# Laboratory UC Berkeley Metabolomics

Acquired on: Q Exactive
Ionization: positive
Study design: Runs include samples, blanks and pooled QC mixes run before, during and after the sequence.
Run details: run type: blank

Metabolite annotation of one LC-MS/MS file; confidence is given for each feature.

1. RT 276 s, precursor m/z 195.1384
137.0965 = 100 (C9H13O+ (C3H6O lost)); 121.1014 = 68 (C9H13+ (C3H6O2 lost)); 95.0856 = 67 (C7H11+); 89.0597 = 45; 81.0701 = 42 (C6H9+); 109.1014 = 39 (C8H13+ (C4H6O2 lost)); 195.1384 = 38 (C12H19O2+ precursor); 123.0807 = 34 (C8H11O+ (C4H8O lost)); 119.0858 = 32 (C9H11+ (C3H8O2 lost)); 135.1171 = 29 (C10H15+ (C2H4O2 lost)); 179.1433 = 24; 93.0699 = 22 (C7H9+); 83.0857 = 20 (C6H11+); 161.1325 = 20; 111.0806 = 19 (C7H11O+ (C5H8O lost)); 149.1326 = 18 (C11H17+ (CH2O2 lost)); 67.0546 = 18 (C5H7+); 177.1278 = 17 (C12H17O+ (H2O lost)); 85.0649 = 17 (C5H9O+); 69.0702 = 17 (C5H9+); 159.1168 = 17 (C12H15+ (2 H2O lost)); 97.0649 = 17 (C6H9O+ (C6H10O lost)); 107.0856 = 16 (C8H11+ (C4H8O2 lost)); 109.0650 = 14 (C7H9O+ (C5H10O lost)); 139.0756 = 13 (C8H11O2+ (C4H8 lost)); 133.1014 = 12 (C10H13+ (C2H6O2 lost)); 57.0703 = 12 (C4H9+); 71.0494 = 11 (C4H7O+)
Result: Composition C12H19O2+; not identified further. Estimated probability 1.00.

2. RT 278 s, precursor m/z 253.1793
137.0965 = 100 (C9H13O+); 123.0807 = 58 (C8H11O+); 159.1168 = 54 (C12H15+ (C3H10O3 lost)); 121.1014 = 52 (C9H13+); 253.1777 = 47 (C15H25O3+ precursor); 177.1276 = 42 (C12H17O+ (C3H8O2 lost)); 179.1069 = 41 (C11H15O2+ (C4H10O lost)); 95.0856 = 41 (C7H11+); 236.1622 = 35; 109.1013 = 33 (C8H13+); 87.0441 = 30 (C4H7O2+); 119.0858 = 29 (C9H11+); 97.0648 = 28 (C6H9O+); 107.0857 = 27 (C8H11+); 237.1485 = 27 (C14H21O3+ (CH4 lost)); 197.1179 = 25 (C11H17O3+ (C4H8 lost)); 111.0442 = 25 (C6H7O2+); 135.1171 = 22 (C10H15+); 141.0913 = 21 (C8H13O2+); 219.1384 = 19 (C14H19O2+ (CH6O lost)); 125.0964 = 18 (C8H13O+); 57.0704 = 17 (C4H9+); 111.0806 = 17 (C7H11O+); 113.0598 = 16 (C6H9O2+); 99.0805 = 16 (C6H11O+); 133.1015 = 16 (C10H13+); 235.1326 = 16; 151.0756 = 15 (C9H11O2+)
Result: Precursor ion composition C15H25O3+; no structure assigned.

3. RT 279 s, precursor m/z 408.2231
97.0649 = 100 (C6H9O+); 113.0598 = 54 (C6H9O2+); 99.0442 = 45 (C5H7O2+); 101.0598 = 38 (C5H9O2+); 95.0856 = 37 (C7H11+); 123.0806 = 35 (C8H11O+); 115.0756 = 32 (C6H11O2+); 89.0598 = 30 (C4H9O2+); 195.1231 = 23 (C8H19O5+); 81.0700 = 22 (C6H9+); 109.0650 = 22 (C7H9O+); 111.0807 = 21 (C7H11O+); 59.0497 = 20 (C3H7O+); 85.0649 = 20 (C5H9O+); 69.0702 = 19 (C5H9+); 55.0547 = 19 (C4H7+); 57.0340 = 19 (C3H5O+); 131.0705 = 18 (C6H11O3+); 71.0495 = 18 (C4H7O+); 137.0966 = 18 (C9H13O+); 109.1014 = 17 (C8H13+); 67.0546 = 16 (C5H7+); 133.0864 = 15 (C6H13O3+); 93.0700 = 14 (C7H9+); 90.9767 = 13; 111.0442 = 13 (C6H7O2+); 95.0492 = 12 (C6H7O+); 121.1014 = 11 (C9H13+)
Result: C18H34NO9+; most likely C18H30O9 as [M+NH4]+. No structure assigned. Estimated probability 0.95.

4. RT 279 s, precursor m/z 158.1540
158.1540 = 100 (C9H20NO+ precursor); 102.0914 = 42 (C5H12NO+ (C4H8 lost)); 57.0704 = 11 (C4H9+); 107.0700 = 4; 103.0947 = 3; 90.9767 = 2; 106.0727 = 2; 106.0764 = 2; 105.0731 = 1
Result: C9H20NO+; most likely C9H19NO as [M+H]+. No structure assigned. Estimated probability 0.96.

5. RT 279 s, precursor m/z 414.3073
89.0598 = 100; 133.0862 = 52; 71.0858 = 28 (C5H11+); 123.0418 = 20; 159.1380 = 15 (C9H19O2+); 177.1123 = 12; 123.0806 = 12 (C8H11O+); 99.0443 = 10 (C5H7O2+); 137.0581 = 9; 97.0652 = 9 (C6H9O+); 397.2803 = 8 (C20H37N4O4+ (NH3 lost)); 95.0857 = 6 (C7H11+); 111.0444 = 6 (C6H7O2+); 134.0898 = 6; 209.0788 = 6; 121.1014 = 6 (C9H13+); 203.1648 = 6 (C11H23O3+); 137.0967 = 6 (C9H13O+); 111.0807 = 6 (C7H11O+); 55.0548 = 6 (C4H7+); 169.0859 = 6 (C9H13O3+); 115.1122 = 5 (C7H15O+); 239.1489 = 5; 101.0600 = 5 (C5H9O2+); 141.1278 = 5 (C9H17O+); 69.0703 = 5 (C5H9+); 90.0633 = 5; 117.0913 = 5 (C6H13O2+)
Result: Formula only (level 4): C20H39N5O4, [M+H]+.

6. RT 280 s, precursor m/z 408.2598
97.0649 = 100 (C6H9O+); 113.0599 = 44 (C6H9O2+); 99.0441 = 43 (C5H7O2+); 89.0598 = 35 (C4H9O2+); 101.0598 = 32 (C5H9O2+); 115.0757 = 30 (C6H11O2+); 95.0856 = 30 (C7H11+); 123.0807 = 29 (C8H11O+); 59.0496 = 23 (C3H7O+); 57.0340 = 22 (C3H5O+); 109.0651 = 21 (C7H9O+); 69.0702 = 21 (C5H9+); 55.0547 = 21 (C4H7+); 71.0494 = 20 (C4H7O+); 81.0701 = 20 (C6H9+); 109.1013 = 19 (C8H13+); 111.0806 = 19 (C7H11O+); 85.0649 = 17 (C5H9O+); 151.0967 = 16 (C6H15O4+); 195.1233 = 15 (C8H19O5+); 73.0651 = 15 (C4H9O+); 93.0700 = 15 (C7H9+); 133.0863 = 15 (C6H13O3+); 131.0705 = 15 (C6H11O3+); 87.0442 = 13 (C4H7O2+); 67.0546 = 13 (C5H7+); 123.1171 = 12 (C9H15+); 90.9767 = 12
Result: C19H38NO8+; most likely C19H34O8 as [M+NH4]+. No structure assigned. Estimated probability 0.94.

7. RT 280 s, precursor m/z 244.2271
244.2272 = 100 (C14H30NO2+ precursor); 100.0758 = 76; 95.0856 = 29 (C7H11+); 109.1014 = 24 (C8H13+); 99.0805 = 23 (C6H11O+); 71.0495 = 21 (C4H7O+); 209.1540 = 20; 123.1171 = 18 (C9H15+); 81.0701 = 18 (C6H9+); 85.0650 = 16 (C5H9O+); 227.2006 = 14 (C14H27O2+ (NH3 lost)); 229.1436 = 14; 127.1120 = 13 (C8H15O+); 135.1172 = 13; 121.1014 = 12 (C9H13+); 69.0702 = 12 (C5H9+); 83.0857 = 12 (C6H11+); 149.1326 = 10 (C11H17+ (C3H13NO2 lost)); 55.0548 = 10 (C4H7+); 67.0546 = 10 (C5H7+); 107.0858 = 10 (C8H11+); 113.0598 = 9 (C6H9O2+); 109.0649 = 9 (C7H9O+); 57.0704 = 9 (C4H9+); 147.1173 = 8; 97.0650 = 8 (C6H9O+); 226.2167 = 8 (C14H28NO+ (H2O lost)); 97.1012 = 8 (C7H13+)
Result: Composition C14H30NO2+; not identified further. Estimated probability 0.99.

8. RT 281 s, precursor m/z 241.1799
241.1798 = 100 (C14H25O3+ precursor); 223.1694 = 92 (C14H23O2+ (H2O lost)); 69.0702 = 75 (C5H9+); 95.0856 = 63 (C7H11+); 121.1014 = 61 (C9H13+); 97.0649 = 61 (C6H9O+); 109.1013 = 61 (C8H13+); 81.0701 = 57 (C6H9+); 71.0495 = 57 (C4H7O+); 107.0856 = 52 (C8H11+); 135.1172 = 45 (C10H15+); 123.0807 = 39 (C8H11O+); 123.1170 = 36 (C9H15+); 161.1325 = 31 (C12H17+ (C2H8O3 lost)); 83.0857 = 31 (C6H11+); 179.1433 = 30 (C12H19O+ (C2H6O2 lost)); 149.1327 = 30 (C11H17+ (C3H8O3 lost)); 113.0599 = 28 (C6H9O2+); 57.0704 = 27 (C4H9+); 85.0649 = 27 (C5H9O+); 147.1172 = 27 (C11H15+ (C3H10O3 lost)); 97.1012 = 27 (C7H13+); 93.0700 = 25 (C7H9+); 119.0858 = 24 (C9H11+); 207.1384 = 23 (C13H19O2+ (CH6O lost)); 67.0546 = 22 (C5H7+); 111.0807 = 20 (C7H11O+); 55.0547 = 20 (C4H7+)
Result: C14H25O3+; most likely C14H24O3 as [M+H]+. No structure assigned. Estimated probability 0.91.
